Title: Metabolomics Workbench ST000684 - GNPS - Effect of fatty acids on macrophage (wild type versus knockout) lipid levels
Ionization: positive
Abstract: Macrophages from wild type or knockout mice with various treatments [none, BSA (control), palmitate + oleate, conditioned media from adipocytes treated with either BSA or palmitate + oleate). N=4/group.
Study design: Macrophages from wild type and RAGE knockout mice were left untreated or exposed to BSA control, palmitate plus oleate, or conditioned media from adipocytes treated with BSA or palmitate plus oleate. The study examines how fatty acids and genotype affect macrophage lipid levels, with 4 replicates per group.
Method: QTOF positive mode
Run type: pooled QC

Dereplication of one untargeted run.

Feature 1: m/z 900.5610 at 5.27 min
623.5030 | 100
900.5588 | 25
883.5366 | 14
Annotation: Likely formula C47H79O13P ([M+NH4]+, ion C47H83NO13P+). Likely class: Glycerophospholipids.

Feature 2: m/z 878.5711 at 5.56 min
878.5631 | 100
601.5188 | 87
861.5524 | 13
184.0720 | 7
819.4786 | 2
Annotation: Level 3: PI 36:3 | C45H81O13P | [M+NH4]+.
Assigned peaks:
- 601.5188: C39H69O4+

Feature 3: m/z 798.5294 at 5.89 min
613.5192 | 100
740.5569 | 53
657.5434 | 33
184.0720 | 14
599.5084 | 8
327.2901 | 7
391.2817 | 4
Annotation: Fragments are those of a phosphatidylserine. Mass fits PS 37:4, C43H76NO10P, as [M+H]+. Sum composition; the individual chains are not resolved.
Assigned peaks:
- 657.5434: C42H73O5+
- 613.5192: C40H69O4+
- 391.2817: C24H39O4+
- 327.2901: C20H39O3+

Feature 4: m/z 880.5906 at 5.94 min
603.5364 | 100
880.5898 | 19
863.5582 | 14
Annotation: Ion formula C45H87NO13P+; adduct and structure open. Likely class: Glycerophospholipids.

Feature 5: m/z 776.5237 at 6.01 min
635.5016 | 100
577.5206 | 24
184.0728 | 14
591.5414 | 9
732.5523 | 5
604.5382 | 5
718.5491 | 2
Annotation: Ion formula C44H75NO8P+; adduct and structure open. Likely class: Glycerophospholipids.
Assigned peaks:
- 635.5016: C42H67O4+
- 184.0728: C5H15NO4P+

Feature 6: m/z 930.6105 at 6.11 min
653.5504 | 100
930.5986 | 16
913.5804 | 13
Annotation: phosphatidylinositol; PI 40:5; C49H85O13P; [M+NH4]+.
Assigned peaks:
- 930.5986: C49H89NO13P+ (precursor)
- 913.5804: C49H86O13P+

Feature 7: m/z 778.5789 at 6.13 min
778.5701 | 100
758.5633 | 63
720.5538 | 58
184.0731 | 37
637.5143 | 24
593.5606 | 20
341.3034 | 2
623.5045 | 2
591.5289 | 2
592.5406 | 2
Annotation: The ion is best explained as C45H81NO7P+.
Assigned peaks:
- 778.5701: C45H81NO7P+ (precursor)
- 637.5143: C35H74O7P+
- 184.0731: C5H15NO4P+

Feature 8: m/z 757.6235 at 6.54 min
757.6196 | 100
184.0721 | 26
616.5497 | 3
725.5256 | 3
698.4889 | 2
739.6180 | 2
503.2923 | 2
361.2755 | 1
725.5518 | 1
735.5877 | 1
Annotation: Lipid: SM 38:2;O2 (C43H85N2O6P, [M+H]+).
Assigned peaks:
- 757.6196: C43H86N2O6P+ (precursor)
- 184.0721: C5H15NO4P+

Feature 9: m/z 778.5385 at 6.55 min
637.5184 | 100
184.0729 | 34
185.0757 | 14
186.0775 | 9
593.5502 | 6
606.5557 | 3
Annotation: Ion formula C44H77NO8P+; adduct and structure open. Likely class: Glycerophospholipids.
Assigned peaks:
- 637.5184: C42H69O4+
- 593.5502: C38H73O4+
- 184.0729: C5H15NO4P+

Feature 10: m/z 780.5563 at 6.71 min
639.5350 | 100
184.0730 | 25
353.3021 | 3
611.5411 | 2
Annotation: Ion formula C44H79NO8P+; adduct and structure open. Likely class: Glycerophospholipids.
Assigned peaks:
- 639.5350: C42H71O4+
- 184.0730: C5H15NO4P+

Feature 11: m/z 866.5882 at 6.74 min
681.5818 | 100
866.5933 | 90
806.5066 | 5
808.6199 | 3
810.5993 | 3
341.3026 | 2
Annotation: phosphatidylserine; PS 42:5; C48H84NO10P; [M+H]+.

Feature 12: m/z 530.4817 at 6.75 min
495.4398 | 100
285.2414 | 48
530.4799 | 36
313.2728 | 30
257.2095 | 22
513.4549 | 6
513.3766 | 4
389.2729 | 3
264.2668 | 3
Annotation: Tentative composition C31H64NO5+.
Assigned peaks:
- 530.4799: C31H64NO5+ (precursor)
- 495.4398: C31H59O4+
- 313.2728: C19H37O3+
- 285.2414: C17H33O3+
- 257.2095: C15H29O3+

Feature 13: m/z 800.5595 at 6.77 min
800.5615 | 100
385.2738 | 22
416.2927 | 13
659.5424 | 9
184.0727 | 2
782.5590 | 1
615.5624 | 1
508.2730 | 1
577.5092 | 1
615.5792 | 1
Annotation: Ion formula C47H79NO7P+; adduct and structure open. Likely class: Glycerophospholipids.
Assigned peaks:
- 800.5615: C47H79NO7P+ (precursor)
- 659.5424: C41H74NO3P+•
- 385.2738: C25H37O3+
- 184.0727: C5H15NO4P+

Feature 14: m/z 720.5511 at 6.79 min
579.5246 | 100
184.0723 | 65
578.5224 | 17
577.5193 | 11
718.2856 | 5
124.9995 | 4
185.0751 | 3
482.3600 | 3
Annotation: Ion formula C39H79NO8P+; adduct and structure open. Likely class: Glycerophospholipids.
Assigned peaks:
- 577.5193: C37H69O4+
- 184.0723: C5H15NO4P+

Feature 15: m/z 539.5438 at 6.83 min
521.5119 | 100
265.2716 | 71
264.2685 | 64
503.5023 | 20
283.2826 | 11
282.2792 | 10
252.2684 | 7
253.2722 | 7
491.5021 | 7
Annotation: No annotation.

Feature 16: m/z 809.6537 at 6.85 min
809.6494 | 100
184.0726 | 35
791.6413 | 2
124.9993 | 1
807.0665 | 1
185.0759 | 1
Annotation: Likely formula C47H89N2O6P ([M+H]+, ion C47H90N2O6P+). Likely class: Sphingolipids.
Assigned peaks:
- 809.6494: C47H90N2O6P+ (precursor)
- 791.6413: C47H88N2O5P+
- 184.0726: C5H15NO4P+

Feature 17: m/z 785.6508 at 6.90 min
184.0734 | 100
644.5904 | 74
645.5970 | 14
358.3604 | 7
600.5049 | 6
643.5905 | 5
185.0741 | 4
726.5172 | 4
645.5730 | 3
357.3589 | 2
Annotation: Fragments are those of a sphingomyelin. Mass fits SM 40:2;O2, C45H89N2O6P, as [M+H]+.
Assigned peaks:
- 184.0734: C5H15NO4P+

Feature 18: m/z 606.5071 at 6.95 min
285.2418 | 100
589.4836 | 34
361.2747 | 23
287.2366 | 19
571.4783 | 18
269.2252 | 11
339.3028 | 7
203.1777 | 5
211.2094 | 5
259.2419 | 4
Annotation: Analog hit: DG 38:4 | [M+NH4]+ | delta -56.0626 | -C4H8. Likely C37H64O5, observed as [M+NH4]+. Treat the relationship as a lead only.
Assigned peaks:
- 361.2747: C23H37O3+
- 287.2366: C20H31O+
- 285.2418: C17H33O3+
- 269.2252: C20H29+
- 259.2419: C19H31+

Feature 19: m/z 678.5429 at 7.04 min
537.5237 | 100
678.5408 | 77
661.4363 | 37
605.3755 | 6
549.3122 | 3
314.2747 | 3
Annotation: Ion formula C37H77NO7P+; adduct and structure open. Likely class: Glycerophospholipids.
Assigned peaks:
- 678.5408: C37H77NO7P+ (precursor)
- 537.5237: C35H69O3+

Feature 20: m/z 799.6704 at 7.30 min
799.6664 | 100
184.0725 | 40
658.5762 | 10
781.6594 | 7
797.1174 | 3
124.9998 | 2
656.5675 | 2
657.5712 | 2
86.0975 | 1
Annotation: sphingomyelin; SM 41:2;O2; C46H91N2O6P; [M+H]+.
Assigned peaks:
- 799.6664: C46H92N2O6P+ (precursor)
- 781.6594: C46H90N2O5P+
- 184.0725: C5H15NO4P+
- 124.9998: C2H6O4P+

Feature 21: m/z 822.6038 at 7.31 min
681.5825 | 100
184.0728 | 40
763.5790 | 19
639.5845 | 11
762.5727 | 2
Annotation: Ion formula C47H85NO8P+; adduct and structure open. Likely class: Glycerophospholipids.
Assigned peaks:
- 681.5825: C45H77O4+
- 639.5845: C40H80O3P+
- 184.0728: C5H15NO4P+

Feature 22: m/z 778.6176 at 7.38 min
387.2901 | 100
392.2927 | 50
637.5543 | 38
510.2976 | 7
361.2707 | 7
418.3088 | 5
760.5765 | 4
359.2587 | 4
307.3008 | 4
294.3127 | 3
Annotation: Lipid HexCer 38:1;O2 (C44H85NO8, [M+Na]+); chains and positions are not fixed. Another ion of the same compound would help confirm this.
Assigned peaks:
- 387.2901: C25H39O3+
- 361.2707: C21H38NaO3+

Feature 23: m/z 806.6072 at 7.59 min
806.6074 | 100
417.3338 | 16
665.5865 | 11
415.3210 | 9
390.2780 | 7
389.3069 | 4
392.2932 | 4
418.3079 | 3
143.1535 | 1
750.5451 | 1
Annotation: Ion formula C47H85NO7P+; adduct and structure open. Likely class: Glycerophospholipids.
Assigned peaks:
- 806.6074: C47H85NO7P+ (precursor)
- 750.5451: C43H77NO7P+
- 665.5865: C45H77O3+
- 417.3338: C27H45O3+
- 415.3210: C27H43O3+
- 389.3069: C28H39N+•

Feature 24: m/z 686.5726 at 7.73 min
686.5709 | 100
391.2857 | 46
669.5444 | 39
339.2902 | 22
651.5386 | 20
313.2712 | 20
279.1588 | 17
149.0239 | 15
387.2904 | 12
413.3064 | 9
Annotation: Level 3: DG 40:6 | C43H72O5 | [M+NH4]+.
Assigned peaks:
- 686.5709: C43H76NO5+ (precursor)
- 669.5444: C43H73O5+
- 413.3064: C27H41O3+
- 391.2857: C24H39O4+
- 387.2904: C25H39O3+
- 339.2902: C21H39O3+
- 279.1588: C16H23O4+
- 149.0239: C8H5O3+

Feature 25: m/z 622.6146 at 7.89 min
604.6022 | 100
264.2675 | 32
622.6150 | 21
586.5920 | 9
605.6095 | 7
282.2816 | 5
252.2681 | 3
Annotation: Likely formula C40H79NO3 ([M+H]+, ion C40H80NO3+). Likely class: Sphingolipids.
Assigned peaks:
- 622.6150: C40H80NO3+ (precursor)
- 604.6022: C40H78NO2+
- 586.5920: C40H76NO+
- 264.2675: C18H34N+

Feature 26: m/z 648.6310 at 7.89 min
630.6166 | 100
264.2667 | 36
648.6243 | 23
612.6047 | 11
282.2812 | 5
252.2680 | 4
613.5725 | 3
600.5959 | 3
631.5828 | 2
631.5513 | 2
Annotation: Likely formula C42H81NO3 ([M+H]+, ion C42H82NO3+). Likely class: Sphingolipids.
Assigned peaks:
- 648.6243: C42H82NO3+ (precursor)
- 630.6166: C42H80NO2+
- 612.6047: C42H78NO+
- 252.2680: C17H34N+

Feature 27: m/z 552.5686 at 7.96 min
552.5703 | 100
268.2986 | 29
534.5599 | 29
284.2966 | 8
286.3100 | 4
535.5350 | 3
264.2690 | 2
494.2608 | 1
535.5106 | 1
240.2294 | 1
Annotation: Likely formula C36H73NO2 ([M+H]+, ion C36H74NO2+).
Assigned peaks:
- 552.5703: C36H74NO2+ (precursor)
- 534.5599: C36H72NO+
- 286.3100: C18H40NO+
- 268.2986: C18H38N+
- 264.2690: C18H34N+
Possible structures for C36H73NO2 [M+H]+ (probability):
- N-[(2S,3R)-3-hydroxyoctadecan-2-yl]octadecanamide, CCCCCCCCCCCCCCCCCC(=O)NC(C)C(O)CCCCCCCCCCCCCCC, p=30%
- N-(12-hydroxyoctadecyl)octadecanamide, CCCCCCCCCCCCCCCCCC(=O)NCCCCCCCCCCCC(O)CCCCCC, p=4%
- other, p=66%

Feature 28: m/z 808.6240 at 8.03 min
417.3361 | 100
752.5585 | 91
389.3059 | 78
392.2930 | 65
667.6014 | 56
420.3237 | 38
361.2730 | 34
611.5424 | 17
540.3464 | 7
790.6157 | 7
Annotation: Likely formula C47H86NO7P ([M+H]+, ion C47H87NO7P+). Likely class: Glycerophospholipids.
Assigned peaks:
- 752.5585: C43H79NO7P+
- 667.6014: C45H79O3+
- 611.5424: C44H69N+•
- 540.3464: C29H51NO6P+
- 417.3361: C27H45O3+
- 389.3059: C25H41O3+
- 361.2730: C23H37O3+

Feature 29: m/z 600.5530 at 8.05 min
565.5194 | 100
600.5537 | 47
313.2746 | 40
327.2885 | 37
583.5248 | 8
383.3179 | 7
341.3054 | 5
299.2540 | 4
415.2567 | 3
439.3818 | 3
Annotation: Tentative composition C36H74NO5+.
Assigned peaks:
- 600.5537: C36H74NO5+ (precursor)
- 565.5194: C36H69O4+
- 341.3054: C21H41O3+
- 327.2885: C20H39O3+
- 313.2746: C19H37O3+

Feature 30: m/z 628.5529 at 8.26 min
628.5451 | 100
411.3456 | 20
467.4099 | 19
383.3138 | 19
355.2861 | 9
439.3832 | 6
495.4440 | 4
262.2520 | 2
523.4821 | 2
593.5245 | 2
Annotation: The ion is best explained as C37H74NO6+.
Assigned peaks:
- 628.5451: C37H74NO6+ (precursor)
- 495.4440: C34H57NO+•
- 467.4099: C29H55O4+
- 411.3456: C25H47O4+
- 383.3138: C23H43O4+
- 262.2520: C18H32N+

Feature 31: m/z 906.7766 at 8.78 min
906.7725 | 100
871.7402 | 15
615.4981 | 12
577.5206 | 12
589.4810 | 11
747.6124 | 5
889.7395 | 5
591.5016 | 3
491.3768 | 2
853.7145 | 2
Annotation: Tentative composition C55H104NO8+.
Assigned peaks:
- 906.7725: C55H104NO8+ (precursor)
- 871.7402: C55H99O7+
- 747.6124: C46H83O7+
- 589.4810: C37H65O5+
- 577.5206: C37H69O4+
- 491.3768: C33H49NO2+•

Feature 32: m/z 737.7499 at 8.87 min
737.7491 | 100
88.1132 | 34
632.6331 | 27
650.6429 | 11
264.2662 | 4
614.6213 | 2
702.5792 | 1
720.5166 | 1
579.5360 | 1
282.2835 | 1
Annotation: Unassigned.

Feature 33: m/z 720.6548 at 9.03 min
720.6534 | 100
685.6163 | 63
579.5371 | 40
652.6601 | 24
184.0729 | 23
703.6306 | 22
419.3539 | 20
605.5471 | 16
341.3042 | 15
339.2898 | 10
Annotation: Precursor ion composition C45H86NO5+; no structure assigned.
Assigned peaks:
- 720.6534: C45H86NO5+ (precursor)
- 605.5471: C39H73O4+
- 341.3042: C21H41O3+
- 339.2898: C21H39O3+
- 184.0729: C9H12O4+•

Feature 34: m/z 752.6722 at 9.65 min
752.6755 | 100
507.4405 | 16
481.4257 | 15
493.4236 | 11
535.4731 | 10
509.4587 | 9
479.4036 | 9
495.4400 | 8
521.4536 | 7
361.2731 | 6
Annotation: Likely formula C46H86O6 ([M+NH4]+, ion C46H90NO6+). Likely class: Glycerolipids.
Assigned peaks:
- 752.6755: C46H90NO6+ (precursor)
- 535.4731: C34H63O4+
- 521.4536: C33H61O4+
- 507.4405: C32H59O4+
- 495.4400: C31H59O4+
- 493.4236: C31H57O4+
- 481.4257: C30H57O4+
- 361.2731: C23H37O3+

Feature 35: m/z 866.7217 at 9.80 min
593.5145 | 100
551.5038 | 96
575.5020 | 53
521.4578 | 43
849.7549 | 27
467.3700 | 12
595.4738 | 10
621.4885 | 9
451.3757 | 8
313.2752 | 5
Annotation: Ion formula C55H96NO6+; adduct and structure open. Likely class: Glycerolipids.
Assigned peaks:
- 621.4885: C41H65O4+
- 595.4738: C39H63O4+
- 593.5145: C37H69O5+
- 575.5020: C37H67O4+
- 551.5038: C35H67O4+
- 451.3757: C28H51O4+

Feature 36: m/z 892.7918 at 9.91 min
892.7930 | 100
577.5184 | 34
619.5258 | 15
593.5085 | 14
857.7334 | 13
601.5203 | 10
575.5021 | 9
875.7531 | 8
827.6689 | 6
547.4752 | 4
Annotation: Likely formula C55H102O7 ([M+NH4]+, ion C55H106NO7+).
Assigned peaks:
- 892.7930: C55H106NO7+ (precursor)
- 619.5258: C39H71O5+
- 577.5184: C37H69O4+
- 575.5021: C37H67O4+

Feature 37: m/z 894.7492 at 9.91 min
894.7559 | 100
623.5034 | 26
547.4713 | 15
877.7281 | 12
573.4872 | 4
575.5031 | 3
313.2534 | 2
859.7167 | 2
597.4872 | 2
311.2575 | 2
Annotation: Likely formula C57H96O6 ([M+NH4]+, ion C57H100NO6+). Likely class: Glycerolipids.
Assigned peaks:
- 894.7559: C57H100NO6+ (precursor)
- 877.7281: C57H97O6+
- 859.7167: C57H95O5+
- 623.5034: C41H67O4+
- 597.4872: C39H65O4+
- 575.5031: C37H67O4+
- 573.4872: C37H65O4+
- 547.4713: C35H63O4+
- 313.2534: C22H33O+
- 311.2575: C19H35O3+

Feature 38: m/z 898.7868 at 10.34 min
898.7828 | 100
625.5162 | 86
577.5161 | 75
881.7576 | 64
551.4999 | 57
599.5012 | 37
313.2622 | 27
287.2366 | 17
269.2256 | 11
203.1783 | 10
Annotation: Ion formula C57H104NO6+; adduct and structure open. Likely class: Glycerolipids.
Assigned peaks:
- 898.7828: C57H104NO6+ (precursor)
- 881.7576: C57H101O6+
- 625.5162: C41H69O4+
- 599.5012: C39H67O4+
- 577.5161: C37H69O4+
- 551.4999: C35H67O4+
- 287.2366: C20H31O+
- 269.2256: C20H29+
- 203.1783: C15H23+
